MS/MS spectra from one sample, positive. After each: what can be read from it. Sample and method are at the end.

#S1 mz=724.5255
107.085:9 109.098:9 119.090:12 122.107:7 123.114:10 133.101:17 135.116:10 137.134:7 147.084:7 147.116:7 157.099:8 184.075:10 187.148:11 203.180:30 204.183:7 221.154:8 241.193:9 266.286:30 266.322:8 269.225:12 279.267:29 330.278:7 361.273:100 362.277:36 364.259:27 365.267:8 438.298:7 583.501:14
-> Fragments: 361.273 C23H37O3+, 279.267 C19H35O+, 266.286 C18H36N+, 203.180 C15H23+. The ion is C41H75NO7P+. Eluted at 730 s.

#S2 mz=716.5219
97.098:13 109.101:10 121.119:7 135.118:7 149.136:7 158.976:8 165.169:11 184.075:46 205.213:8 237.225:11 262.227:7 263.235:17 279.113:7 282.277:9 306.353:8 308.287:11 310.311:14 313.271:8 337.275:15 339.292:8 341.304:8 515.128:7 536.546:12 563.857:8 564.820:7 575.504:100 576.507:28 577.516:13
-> Fragment formulas: 575.504 C37H67O4+, 184.075 C12H10NO+. The ion is C39H75NO8P+. Eluted at 717 s.

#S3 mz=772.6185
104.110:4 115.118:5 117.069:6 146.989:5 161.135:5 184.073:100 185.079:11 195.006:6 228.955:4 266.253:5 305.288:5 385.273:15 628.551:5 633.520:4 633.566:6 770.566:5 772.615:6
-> Fragment formulas: 195.006 C5H8O6P+, 185.079 C9H13O4+, 184.073 C5H15NO4P+, 117.069 C9H9+. Lipid: PC O-36:2 (C44H86NO7P, [M+H]+). Eluted at 731 s.

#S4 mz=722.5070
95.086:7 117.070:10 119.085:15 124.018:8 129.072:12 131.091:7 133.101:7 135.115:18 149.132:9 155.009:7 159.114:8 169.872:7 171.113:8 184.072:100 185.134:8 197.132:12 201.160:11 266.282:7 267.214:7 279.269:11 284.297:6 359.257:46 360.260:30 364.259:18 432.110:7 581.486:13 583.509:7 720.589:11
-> Fragment formulas: 359.257 C23H35O3+, 184.072 C5H15NO4P+. The ion is C41H73NO7P+. Eluted at 699 s.

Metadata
Species: Homo sapiens
MS platform: maXis
Method: organic extract, maXis
Material: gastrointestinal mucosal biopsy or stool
Dataset: Human dataset
